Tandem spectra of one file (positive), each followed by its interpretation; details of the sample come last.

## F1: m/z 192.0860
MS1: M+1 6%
++++ 50-100%: [74.0608 [C3H8NO+] / 120.0661 [C4H10NO3+] / 146.0805]
+++ 15-50%: [57.0709 [C4H9+] / 93.0374 / 102.0551 [C4H8NO2+] / 127.9566 / 145.9668 / 174.0764 [C7H12NO4+] / 177.9567]
What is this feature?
Ion C7H14NO5+, likely [M+H]+ of C7H13NO5; structure open. Eluted at 2.6 min. Collision energy 30.
Possible structures for C7H13NO5 [M+H]+ (probability): N-lactoylthreonine, CC(O)C(=O)NC(C(=O)O)C(C)O, p=0.17; not listed, p=0.83

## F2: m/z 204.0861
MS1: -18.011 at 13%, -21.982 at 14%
++++ 50-100%: [86.0971 [C5H12N+] / 130.0496 [C5H8NO3+]]
+++ 15-50%: [84.0447 [C4H6NO+] / 102.0553 [C4H8NO2+] / 148.0600 [C5H10NO4+]]
++ 4-15%: [87.1004 / 128.9507 / 138.0547 [C7H8NO2+] / 158.1173 / 161.0967]
Which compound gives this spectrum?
Ion C8H14NO5+, likely [M+H]+ of C8H13NO5; structure open. Eluted at 3.2 min. Collision energy 30.
Possible structures for C8H13NO5 [M+H]+ (probability): 2-(propanoylamino)pentanedioic acid, CCC(=O)NC(CCC(=O)O)C(=O)O, p=0.35; not listed, p=0.65

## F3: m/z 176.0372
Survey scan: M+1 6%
++++ 50-100%: [76.0224 [C2H6NS+]]
+++ 15-50%: [88.0221 [C3H6NS+] / 130.0326 [C5H8NOS+] / 148.0428 [C5H10NO2S+]]
++ 4-15%: [86.0606 [C4H8NO+]]
+ 0-4%: [58.9960 / 84.0454 / 114.9571 / 115.9642 / 117.9800]
Which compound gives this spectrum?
Composition C6H10NO3S+; not identified further. Eluted at 3.0 min. Collision energy 30.

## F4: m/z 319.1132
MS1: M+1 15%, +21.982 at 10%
++++ 50-100%: [130.0495 [C5H8NO3+]]
+++ 15-50%: [102.0553 [C4H8NO2+] / 148.0600 [C5H10NO4+] / 214.0708 [C9H12NO5+]]
++ 4-15%: [84.0448 [C4H6NO+] / 86.0969 [C5H12N+] / 132.1017 [C6H14NO2+] / 168.0662 [C8H10NO3+] / 172.0599 / 221.0203 [C9H5N2O5+]]
What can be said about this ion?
Ion C12H19N2O8+, likely [M+H]+ of C12H18N2O8; structure open. Eluted at 2.8 min. Collision energy 30.
Possible structures for C12H18N2O8 [M+H]+ (probability): CC(=O)NC(CCC(=O)NC(CCC(=O)O)C(=O)O)C(=O)O (in silico), p=0.19; CC(=O)NC(CCC(=O)O)C(=O)NC(CCC(=O)O)C(=O)O, p=0.04; not listed, p=0.77

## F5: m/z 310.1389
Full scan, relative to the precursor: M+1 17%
++++ 50-100%: [174.0222 / 182.0823 [C9H12NO3+] / 202.0182 / 247.1085 [C13H15N2O3+] / 292.1301 [C14H18N3O4+]]
+++ 15-50%: [83.0611 [C4H7N2+] / 84.0448 [C4H6NO+] / 136.0759 [C8H10NO+] / 192.0313 / 220.0268]
Best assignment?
Ion C14H20N3O5+, likely [M+H]+ of C14H19N3O5; structure open. Eluted at 3.4 min. Collision energy 30.
Possible structures for C14H19N3O5 [M+H]+ (probability): Gln-Tyr, NC(=O)CCC(N)C(=O)NC(Cc1ccc(O)cc1)C(=O)O, p=0.49; not listed, p=0.51

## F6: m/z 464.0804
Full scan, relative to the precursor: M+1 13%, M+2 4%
++++ 50-100%: [252.0712]
++ 4-15%: [253.0761]
+ 0-4%: [71.0863 / 85.1018 / 97.0290 [C5H5O2+] / 136.0625 [C5H6N5+ protonated adenine] / 149.0233 / 162.0763 [C6H12NO4+] / 206.0679 [C8H8N5O2+] / 234.0618 [C8H12NO7+]]
What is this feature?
[M+H]+ of 2-[[9-[(2S,3S,4R,5R)-3,4-dihydroxy-5-(phosphonooxymethyl)oxolan-2-yl]purin-6-yl]amino]butanedioic acid (C14H18N5O11P); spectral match. O=C(O)CC(Nc1ncnc2c1ncn2C1OC(COP(=O)(O)O)C(O)C1O)C(=O)O. Eluted at 3.5 min. Collision energy 30.

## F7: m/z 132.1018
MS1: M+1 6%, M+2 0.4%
++++ 50-100%: [86.0970 [C5H12N+]]
+ 0-4%: [62.0753 / 88.1194 / 109.0247]
Annotation?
Composition C6H14NO2+; not identified further. Possibly formed in the source. Eluted at 2.8 min. Collision energy 30.

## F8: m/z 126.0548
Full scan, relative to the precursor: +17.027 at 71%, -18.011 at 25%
++++ 50-100%: [56.0503 [C3H6N+] / 83.0496 [C5H7O+] / 109.0291 [C6H5O2+] / 126.0547 [precursor]]
+++ 15-50%: [57.0341 [C3H5O+] / 71.0499 [C4H7O+] / 81.0341 [C5H5O+] / 82.0657 [C5H8N+] / 84.9605 / 108.0446 [C6H6NO+]]
What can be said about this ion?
Composition C6H8NO2+; not identified further. Eluted at 3.1 min. Collision energy 30.

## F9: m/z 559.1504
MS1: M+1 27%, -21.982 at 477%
++++ 50-100%: [159.0281 [C5H4N4NaO+]]
+++ 15-50%: [291.0717]
++ 4-15%: [112.0512 [C4H6N3O+] / 136.0623 [C5H6N5+]]
+ 0-4%: [52.0497 / 97.0292 / 160.0316 / 217.7600 / 376.7549 / 435.7626]
Annotation?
Composition C20H24N8NaO10+; not identified further. Eluted at 2.9 min. Collision energy 30.
Possible structures for C10H12N4O5 [2M+Na]+ (probability): Inosine, O=c1nc[nH]c2c1ncn2C1OC(CO)C(O)C1O, p=0.30; not listed, p=0.70

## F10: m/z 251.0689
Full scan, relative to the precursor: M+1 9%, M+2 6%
++++ 50-100%: [148.0428 [C5H10NO2S+]]
+++ 15-50%: [76.0225 [C2H6NS+] / 176.0384 [C6H10NO3S+]]
++ 4-15%: [98.9848 / 130.0326 [C5H8NOS+] / 162.0219 [C5H8NO3S+] / 233.0592 [C8H13N2O4S+]]
+ 0-4%: [84.0455 / 149.0457 / 179.0494]
Which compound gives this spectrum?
Ion C8H15N2O5S+, likely [M+H]+ of C8H14N2O5S; structure open. Eluted at 3.0 min. Collision energy 30.
Possible structures for C8H14N2O5S [M+H]+ (probability): CC(O)C(=O)NC(CS)C(=O)NCC(=O)O (in silico), p=0.21; not listed, p=0.79

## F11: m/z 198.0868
++++ 50-100%: [138.0667 [C6H8N3O+] / 180.0762 / 198.0869 [precursor]]
++ 4-15%: [58.0660 [C3H8N+] / 140.1439]
+ 0-4%: [74.0971 / 96.0560 / 139.0695 / 156.0760 / 181.0798]
Identity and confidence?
Ion C8H12N3O3+, likely [M+H]+ of C8H11N3O3; structure open. Eluted at 2.6 min. Collision energy 30.
Possible structures for C8H11N3O3 [M+H]+ (probability): 3-(2-acetamido-1H-imidazol-5-yl)propanoic acid, CC(=O)Nc1ncc(CCC(=O)O)[nH]1, p=0.49; not listed, p=0.51

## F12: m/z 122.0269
++++ 50-100%: [76.0225 [C2H6NS+]]
+++ 15-50%: [58.9960 [C2H3S+] / 79.0550 / 80.0503 / 84.9605 / 86.9904 [C3H3OS+] / 95.0494 / 105.0012 [C3H5O2S+]]
++ 4-15%: [90.9037 / 96.0450]
Best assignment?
Composition C3H8NO2S+; not identified further. Possibly formed in the source. Eluted at 3.1 min. Collision energy 30.

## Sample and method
Source: Homo sapiens
MS platform: Agilent 6545 QTOF
This injection: genotype: control (empty vector); extract: 80% methanol; material: breast cancer cells; strain: MDA-MB-231; chromatography: Reversed phase; Agilent InfityLab Poroshell 120 SB-C18 (100 x 2.1mm, 2.7um)
Project: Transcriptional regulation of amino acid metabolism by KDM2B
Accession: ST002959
